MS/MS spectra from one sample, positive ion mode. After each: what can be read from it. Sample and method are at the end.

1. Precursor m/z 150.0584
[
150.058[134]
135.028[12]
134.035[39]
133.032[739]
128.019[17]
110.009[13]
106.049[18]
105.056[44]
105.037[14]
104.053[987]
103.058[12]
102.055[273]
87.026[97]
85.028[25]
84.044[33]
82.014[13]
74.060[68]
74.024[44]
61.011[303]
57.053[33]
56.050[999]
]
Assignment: [M+H]+ of Methionine (C5H11NO2S); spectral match. CSCCC(N)C(=O)O Stereochemistry is not determined. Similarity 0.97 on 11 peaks. Retention time: 0.3 min.
Assigned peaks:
56.050: C3H6N+ (C2H6O2S lost)
61.011: C2H5S+ (C3H7NO2 lost)
74.024: C2H4NO2+ (C3H8S lost)
74.060: C3H8NO+ (C2H4OS lost)
84.044: C4H6NO+ (CH6OS lost)
85.028: C4H5O2+ (CH7NS lost)
87.026: C4H7S+ (CH5NO2 lost)
102.055: C4H8NO2+ (CH4S lost)
104.053: C4H10NS+ (CH2O2 lost)
105.037: C4H9OS+ (CH3NO lost)
133.032: C5H9O2S+ (NH3 lost)
150.058: C5H12NO2S+ (precursor)

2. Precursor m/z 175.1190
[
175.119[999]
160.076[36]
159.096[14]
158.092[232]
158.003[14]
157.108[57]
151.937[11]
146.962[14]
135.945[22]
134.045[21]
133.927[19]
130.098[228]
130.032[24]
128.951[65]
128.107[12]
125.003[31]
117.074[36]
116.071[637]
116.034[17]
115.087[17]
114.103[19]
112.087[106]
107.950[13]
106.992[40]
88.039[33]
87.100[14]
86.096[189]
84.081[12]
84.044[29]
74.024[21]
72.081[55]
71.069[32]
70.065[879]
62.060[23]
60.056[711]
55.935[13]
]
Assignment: Level 2: Arginine | C6H14N4O2 | [M+H]+ | N=C(N)NCCCC(N)C(=O)O. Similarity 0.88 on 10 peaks. Retention time: 0.4 min.
Assigned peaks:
70.065: C4H8N+
72.081: C4H10N+
112.087: C5H10N3+ (CH5NO2 lost)
114.103: C5H12N3+ (CH3NO2 lost)
115.087: C5H11N2O+ (CH4N2O lost)
116.071: C5H10NO2+ (CH5N3 lost)
130.098: C5H12N3O+ (CH3NO lost)
157.108: C6H13N4O+ (H2O lost)
158.092: C6H12N3O2+ (NH3 lost)
175.119: C6H15N4O2+ (precursor)

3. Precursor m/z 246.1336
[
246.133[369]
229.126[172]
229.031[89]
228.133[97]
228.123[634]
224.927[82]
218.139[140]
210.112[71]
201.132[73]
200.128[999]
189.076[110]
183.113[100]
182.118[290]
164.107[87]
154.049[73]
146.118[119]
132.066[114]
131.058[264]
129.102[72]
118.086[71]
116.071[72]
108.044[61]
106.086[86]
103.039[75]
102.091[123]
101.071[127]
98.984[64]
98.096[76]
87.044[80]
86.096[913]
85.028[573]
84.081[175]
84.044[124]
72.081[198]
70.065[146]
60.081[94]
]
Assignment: acylcarnitine; CAR 4:1;O; C11H19NO5; [M+H]+. Retention time: 0.4 min.
Assigned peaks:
60.081: C3H10N+
70.065: C4H8N+
72.081: C4H10N+
84.044: C4H6NO+
84.081: C5H10N+
85.028: C4H5O2+
86.096: C5H12N+
87.044: C4H7O2+
98.096: C6H12N+
102.091: C5H12NO+
103.039: C4H7O3+
106.086: C4H12NO2+
108.044: C6H6NO+
116.071: C5H10NO2+
118.086: C5H12NO2+
132.066: C5H10NO3+
146.118: C7H16NO2+
164.107: C10H14NO+ (CH6O4 lost)
182.118: C10H16NO2+ (CH2O2 + H2O lost)
189.076: C8H13O5+ (C3H7N lost)
200.128: C10H18NO3+ (CH2O2 lost)
210.112: C11H16NO3+ (2 H2O lost)
218.139: C10H20NO4+ (CO lost)
228.123: C11H18NO4+ (H2O lost)
246.133: C11H20NO5+ (precursor)

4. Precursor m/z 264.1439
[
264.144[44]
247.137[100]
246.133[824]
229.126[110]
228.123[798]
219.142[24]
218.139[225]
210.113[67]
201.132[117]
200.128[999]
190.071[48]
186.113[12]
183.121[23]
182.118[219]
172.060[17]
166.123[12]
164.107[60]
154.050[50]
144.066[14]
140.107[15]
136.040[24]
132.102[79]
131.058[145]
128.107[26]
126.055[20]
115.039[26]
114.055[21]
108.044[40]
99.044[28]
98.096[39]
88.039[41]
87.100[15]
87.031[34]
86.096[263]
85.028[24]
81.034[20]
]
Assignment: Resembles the [M+H]+ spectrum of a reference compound (CC(C)CC(NC(C=O)C(O)C(O)C(O)CO)C(=O)O, m/z 294.1547); the precursor differs by -CH2O. So [M+H]+ of C11H21NO6. Treat the relationship as a lead only. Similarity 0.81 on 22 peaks. Retention time: 0.4 min.
Assigned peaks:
85.028: C4H5O2+
86.096: C5H12N+
88.039: C3H6NO2+
98.096: C6H12N+
99.044: C5H7O2+
114.055: C5H8NO2+
126.055: C6H8NO2+
128.107: C7H14NO+
132.102: C6H14NO2+
140.107: C8H14NO+
144.066: C6H10NO3+
164.107: C10H14NO+
166.123: C10H16NO+ (CH6O5 lost)
182.118: C10H16NO2+ (CH6O4 lost)
186.113: C9H16NO3+ (C2H6O3 lost)
190.071: C7H12NO5+ (C4H10O lost)
200.128: C10H18NO3+ (CH2O2 + H2O lost)
210.113: C11H16NO3+ (3 H2O lost)
218.139: C10H20NO4+ (CH2O2 lost)
228.123: C11H18NO4+ (2 H2O lost)
246.133: C11H20NO5+ (H2O lost)
264.144: C11H22NO6+ (precursor)

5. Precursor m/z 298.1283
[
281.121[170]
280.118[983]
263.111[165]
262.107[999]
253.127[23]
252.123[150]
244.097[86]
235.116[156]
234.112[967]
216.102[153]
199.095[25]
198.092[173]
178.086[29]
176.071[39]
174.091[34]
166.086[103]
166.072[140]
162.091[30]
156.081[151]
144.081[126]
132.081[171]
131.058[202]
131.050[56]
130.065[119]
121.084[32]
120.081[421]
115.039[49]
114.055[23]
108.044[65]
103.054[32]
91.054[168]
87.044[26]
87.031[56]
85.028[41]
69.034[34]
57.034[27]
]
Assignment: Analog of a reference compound (O=CC(NC(Cc1ccccc1)C(=O)O)C(O)C(O)C(O)CO); mass difference -30.0106, -CH2O. Likely C14H19NO6, observed as [M+H]+. The formula is firmer than the structure. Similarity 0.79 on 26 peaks. Retention time: 0.6 min.
Assigned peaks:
69.034: C4H5O+
85.028: C4H5O2+
87.044: C4H7O2+
91.054: C7H7+
103.054: C8H7+
114.055: C5H8NO2+
120.081: C8H10N+
130.065: C9H8N+
131.050: C9H7O+
132.081: C9H10N+
144.081: C10H10N+
156.081: C11H10N+
162.091: C10H12NO+
166.086: C9H12NO2+
174.091: C11H12NO+
178.086: C10H12NO2+
198.092: C13H12NO+
216.102: C13H14NO2+ (CH6O4 lost)
234.112: C13H16NO3+ (CH2O2 + H2O lost)
244.097: C14H14NO3+ (3 H2O lost)
252.123: C13H18NO4+ (CH2O2 lost)
262.107: C14H16NO4+ (2 H2O lost)
280.118: C14H18NO5+ (H2O lost)

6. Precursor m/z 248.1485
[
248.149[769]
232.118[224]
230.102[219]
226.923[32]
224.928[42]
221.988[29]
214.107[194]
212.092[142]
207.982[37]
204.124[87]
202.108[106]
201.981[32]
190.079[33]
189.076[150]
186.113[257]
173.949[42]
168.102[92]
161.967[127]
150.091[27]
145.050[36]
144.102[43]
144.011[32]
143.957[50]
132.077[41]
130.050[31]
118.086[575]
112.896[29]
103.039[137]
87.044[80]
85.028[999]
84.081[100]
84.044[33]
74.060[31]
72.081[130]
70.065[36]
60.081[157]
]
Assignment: Level 3: CAR 4:0;O | C11H21NO5 | [M+H]+. Only the carbons, unsaturation and extra oxygens of the chain are known. Retention time: 0.3 min.
Assigned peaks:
60.081: C3H10N+
72.081: C4H10N+
84.081: C5H10N+
85.028: C4H5O2+
87.044: C4H7O2+
103.039: C4H7O3+
118.086: C5H12NO2+
144.102: C7H14NO2+
168.102: C9H14NO2+ (C2H8O3 lost)
186.113: C9H16NO3+ (C2H6O2 lost)
189.076: C8H13O5+ (C3H9N lost)
202.108: C9H16NO4+ (C2H6O lost)
204.124: C9H18NO4+ (C2H4O lost)
214.107: C10H16NO4+ (CH6O lost)
232.118: C10H18NO5+ (CH4 lost)
248.149: C11H22NO5+ (precursor)

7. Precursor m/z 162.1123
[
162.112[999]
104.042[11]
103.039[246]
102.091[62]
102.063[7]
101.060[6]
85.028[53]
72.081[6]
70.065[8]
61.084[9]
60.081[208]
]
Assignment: Composition C7H16NO3+; not identified further. Estimated probability 1.00. Retention time: 0.3 min.
Assigned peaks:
60.081: C3H10N+
85.028: C4H5O2+ (C3H11NO lost)
102.091: C5H12NO+ (C2H4O2 lost)
103.039: C4H7O3+ (C3H9N lost)
162.112: C7H16NO3+ (precursor)

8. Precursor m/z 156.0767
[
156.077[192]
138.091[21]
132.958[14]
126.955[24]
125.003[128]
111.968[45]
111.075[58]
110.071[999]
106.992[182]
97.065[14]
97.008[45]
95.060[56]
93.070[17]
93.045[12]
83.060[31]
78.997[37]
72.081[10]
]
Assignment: histidine, NC(Cc1c[nH]cn1)C(=O)O; C6H9N3O2, [M+H]+. No standard was run. Estimated probability 0.94. Retention time: 0.4 min.
Assigned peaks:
95.060: C5H7N2+ (CH3NO2 lost)
110.071: C5H8N3+ histidine immonium
156.077: C6H10N3O2+ (precursor)
Ranked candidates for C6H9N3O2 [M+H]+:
94% histidine, NC(Cc1c[nH]cn1)C(=O)O
6% other

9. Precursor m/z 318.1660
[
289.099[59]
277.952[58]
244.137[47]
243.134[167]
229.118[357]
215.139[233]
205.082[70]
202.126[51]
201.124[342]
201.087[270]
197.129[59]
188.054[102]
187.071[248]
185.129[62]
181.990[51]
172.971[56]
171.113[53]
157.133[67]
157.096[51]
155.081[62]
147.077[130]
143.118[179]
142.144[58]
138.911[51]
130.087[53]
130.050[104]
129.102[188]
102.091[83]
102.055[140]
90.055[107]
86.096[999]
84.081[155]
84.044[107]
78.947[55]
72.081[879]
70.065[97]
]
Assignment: Likely formula C13H23N3O6 ([M+H]+, ion C13H24N3O6+). Estimated probability 0.97. Retention time: 0.4 min.
Assigned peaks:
70.065: C4H8N+
72.081: C4H10N+
84.044: C4H6NO+
84.081: C5H10N+
86.096: C5H12N+
90.055: C3H8NO2+
102.055: C4H8NO2+
102.091: C5H12NO+
129.102: C6H13N2O+
130.050: C5H8NO3+
130.087: C6H12NO2+
143.118: C7H15N2O+
147.077: C5H11N2O3+
155.081: C7H11N2O2+
157.096: C7H13N2O2+
157.133: C8H17N2O+
171.113: C8H15N2O2+
185.129: C9H17N2O2+
187.071: C7H11N2O4+
197.129: C10H17N2O2+
201.087: C8H13N2O4+
201.124: C9H17N2O3+
205.082: C7H13N2O5+
215.139: C10H19N2O3+
229.118: C10H17N2O4+ (C3H7NO2 lost)
243.134: C11H19N2O4+ (C2H5NO2 lost)

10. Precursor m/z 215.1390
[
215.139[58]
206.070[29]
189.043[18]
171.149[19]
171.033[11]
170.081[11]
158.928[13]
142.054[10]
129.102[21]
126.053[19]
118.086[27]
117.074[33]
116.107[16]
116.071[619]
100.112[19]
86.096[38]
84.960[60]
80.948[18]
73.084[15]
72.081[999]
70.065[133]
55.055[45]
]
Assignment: C10H18N2O3, seen as [M+H]+. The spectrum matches Valylproline, CC(C)C(N)C(=O)N1CCCC1C(=O)O (MSI level 2). Isomers are not excluded. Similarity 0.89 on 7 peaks. Possibly an in-source product of scan 9. Retention time: 0.4 min.
Assigned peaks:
55.055: C4H7+
70.065: C4H8N+ pyrrolinium (proline/pyrrolidine immonium)
72.081: C4H10N+ valine immonium
86.096: C5H12N+
116.071: C5H10NO2+ (C5H9NO lost)
118.086: C5H12NO2+ (C5H7NO lost)
129.102: C6H13N2O+ (C4H6O2 lost)
170.081: C8H12NO3+ (C2H7N lost)
215.139: C10H19N2O3+ (precursor)

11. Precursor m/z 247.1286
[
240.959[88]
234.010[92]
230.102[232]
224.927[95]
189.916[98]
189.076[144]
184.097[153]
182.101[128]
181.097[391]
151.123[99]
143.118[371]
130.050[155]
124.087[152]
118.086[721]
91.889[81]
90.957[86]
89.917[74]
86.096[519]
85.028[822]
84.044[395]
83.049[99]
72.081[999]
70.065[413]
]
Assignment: Likely formula C10H18N2O5 ([M+H]+, ion C10H19N2O5+). Estimated probability 0.87. Retention time: 0.5 min.
Assigned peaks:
70.065: C4H8N+
72.081: C4H10N+
83.049: C5H7O+
84.044: C4H6NO+
85.028: C4H5O2+
86.096: C5H12N+
118.086: C5H12NO2+
130.050: C5H8NO3+
143.118: C7H15N2O+
151.123: C9H15N2+ (CH4O5 lost)
181.097: C9H13N2O2+ (CH6O3 lost)
184.097: C9H14NO3+ (CH5NO2 lost)
189.076: C8H13O5+ (C2H6N2 lost)
230.102: C10H16NO5+ (NH3 lost)
Ranked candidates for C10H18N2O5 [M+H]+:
36% gamma-glutamylvaline, CC(C)C(NC(=O)CCC(N)C(=O)O)C(=O)O
5% H-glu-val-oh, CC(C)C(NC(=O)C(N)CCC(=O)O)C(=O)O
5% 2-amino-5-[[(1S)-1-carboxybutyl]amino]-5-oxopentanoic acid, CCCC(NC(=O)CCC(N)C(=O)O)C(=O)O
54% other

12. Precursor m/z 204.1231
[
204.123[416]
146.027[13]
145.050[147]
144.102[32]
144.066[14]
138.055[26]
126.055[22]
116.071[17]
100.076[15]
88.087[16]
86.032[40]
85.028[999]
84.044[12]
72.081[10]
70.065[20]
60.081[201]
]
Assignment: Composition C9H18NO4+; not identified further. May be an in-source fragment. Estimated probability 1.00. Retention time: 0.3 min.
Assigned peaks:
60.081: C3H10N+
85.028: C4H5O2+
145.050: C6H9O4+ (C3H9N lost)
204.123: C9H18NO4+ (precursor)

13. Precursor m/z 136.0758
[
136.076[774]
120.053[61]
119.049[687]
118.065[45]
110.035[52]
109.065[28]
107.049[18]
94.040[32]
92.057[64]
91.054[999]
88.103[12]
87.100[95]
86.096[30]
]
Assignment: Composition C8H10NO+; not identified further. Estimated probability 1.00. Retention time: 0.4 min.
Assigned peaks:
91.054: C7H7+ (CH3NO lost)
118.065: C8H8N+ (H2O lost)
119.049: C8H7O+ (NH3 lost)
136.076: C8H10NO+ (precursor)

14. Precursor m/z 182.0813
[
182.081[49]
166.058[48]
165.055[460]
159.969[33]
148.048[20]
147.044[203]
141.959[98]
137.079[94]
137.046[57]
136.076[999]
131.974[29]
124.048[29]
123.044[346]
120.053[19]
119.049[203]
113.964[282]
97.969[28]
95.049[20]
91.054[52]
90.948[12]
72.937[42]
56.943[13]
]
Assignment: Neutral formula C9H11NO3 ([M+H]+); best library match Tyrosine, SMILES NC(Cc1ccc(O)cc1)C(=O)O. No standard was run, so an isomer is possible. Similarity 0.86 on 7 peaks. Retention time: 0.3 min.
Assigned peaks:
91.054: C7H7+ (C2H5NO3 lost)
95.049: C6H7O+ (C3H5NO2 lost)
119.049: C8H7O+ (CH5NO2 lost)
123.044: C7H7O2+ (C2H5NO lost)
136.076: C8H10NO+ (CH2O2 lost)
147.044: C9H7O2+ (H2O + NH3 lost)
165.055: C9H9O3+ (NH3 lost)
182.081: C9H12NO3+ (precursor)

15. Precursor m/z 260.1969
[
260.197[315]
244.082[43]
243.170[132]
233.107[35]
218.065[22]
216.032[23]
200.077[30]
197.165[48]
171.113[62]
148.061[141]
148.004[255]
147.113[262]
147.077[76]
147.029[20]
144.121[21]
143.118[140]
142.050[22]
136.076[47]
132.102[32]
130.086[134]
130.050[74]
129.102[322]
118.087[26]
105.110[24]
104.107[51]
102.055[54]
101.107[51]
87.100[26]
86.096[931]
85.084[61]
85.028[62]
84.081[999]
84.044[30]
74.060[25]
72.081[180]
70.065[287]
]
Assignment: Likely formula C12H25N3O3 ([M+H]+, ion C12H26N3O3+). Estimated probability 0.94. Retention time: 0.4 min.
Assigned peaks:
70.065: C4H8N+
72.081: C4H10N+
84.081: C5H10N+
85.028: C4H5O2+
86.096: C5H12N+
101.107: C5H13N2+
102.055: C4H8NO2+
104.107: C5H14NO+
129.102: C6H13N2O+
130.050: C5H8NO3+
130.086: C6H12NO2+
136.076: C8H10NO+
143.118: C7H15N2O+
147.077: C5H11N2O3+
147.113: C6H15N2O2+
171.113: C8H15N2O2+ (C4H11NO lost)
197.165: C11H21N2O+ (CH5NO2 lost)
243.170: C12H23N2O3+ (NH3 lost)
260.197: C12H26N3O3+ (precursor)
Ranked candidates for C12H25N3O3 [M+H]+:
17% isoleucyl-lysine, CCC(C)C(N)C(=O)NC(CCCCN)C(=O)O
10% leucyllysine, CC(C)CC(N)C(=O)NC(CCCCN)C(=O)O
4% H-Lys-Leu-OH, CC(C)CC(NC(=O)C(N)CCCCN)C(=O)O
4% Lysyl-Isoleucine, CCC(C)C(NC(=O)C(N)CCCCN)C(=O)O
65% other

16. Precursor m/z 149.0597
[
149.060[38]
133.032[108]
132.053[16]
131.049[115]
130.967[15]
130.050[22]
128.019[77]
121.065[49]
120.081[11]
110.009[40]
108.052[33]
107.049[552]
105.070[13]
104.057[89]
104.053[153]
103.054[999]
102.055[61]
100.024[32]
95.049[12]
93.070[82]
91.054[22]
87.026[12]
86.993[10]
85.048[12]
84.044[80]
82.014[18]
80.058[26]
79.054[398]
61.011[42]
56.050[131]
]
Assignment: Likely formula C9H8O2 ([M+H]+, ion C9H9O2+). Estimated probability 0.99. Retention time: 0.5 min.
Assigned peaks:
79.054: C6H7+ (C3H2O2 lost)
93.070: C7H9+ (C2O2 lost)
103.054: C8H7+ (CH2O2 lost)
107.049: C7H7O+ (C2H2O lost)
121.065: C8H9O+ (CO lost)
131.049: C9H7O+ (H2O lost)
149.060: C9H9O2+ (precursor)

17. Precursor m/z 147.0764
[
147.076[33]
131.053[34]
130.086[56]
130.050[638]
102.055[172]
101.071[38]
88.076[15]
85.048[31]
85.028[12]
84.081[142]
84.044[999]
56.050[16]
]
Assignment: Level 2: Glutamine | C5H10N2O3 | [M+H]+ | N=C(O)CCC(N)C(=O)O. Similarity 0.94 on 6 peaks. Retention time: 0.3 min.
Assigned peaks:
56.050: C3H6N+ (C2H5NO3 lost)
84.044: C4H6NO+ (CH5NO2 lost)
85.028: C4H5O2+ (CH6N2O lost)
101.071: C4H9N2O+ (CH2O2 lost)
102.055: C4H8NO2+ (CH3NO lost)
130.050: C5H8NO3+ (NH3 lost)
147.076: C5H11N2O3+ (precursor)

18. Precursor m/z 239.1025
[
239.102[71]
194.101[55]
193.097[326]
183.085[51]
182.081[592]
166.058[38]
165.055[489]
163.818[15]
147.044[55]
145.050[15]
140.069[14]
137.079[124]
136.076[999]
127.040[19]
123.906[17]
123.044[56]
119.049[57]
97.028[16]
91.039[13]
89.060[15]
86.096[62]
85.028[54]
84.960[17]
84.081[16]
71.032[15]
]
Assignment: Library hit: Gly-Tyr; C11H14N2O4; [M+H]+; NCC(=O)NC(Cc1ccc(O)cc1)C(=O)O. No standard was run, so an isomer is possible. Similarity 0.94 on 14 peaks. Retention time: 0.4 min.
Assigned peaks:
84.081: C5H10N+
86.096: C5H12N+
119.049: C8H7O+
123.044: C7H7O2+
136.076: C8H10NO+ tyrosine immonium
147.044: C9H7O2+ (C2H8N2O2 lost)
165.055: C9H9O3+ (C2H6N2O lost)
182.081: C9H12NO3+ (C2H3NO lost)
193.097: C10H13N2O2+ (CH2O2 lost)
239.102: C11H15N2O4+ (precursor)

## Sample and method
Organism: Mus sp.
MS platform: Q Exactive
Material: small intestine lumen contents
Title: Mice GI lumen contents
Tags: Metabolomics, Mice, Mice GI contents
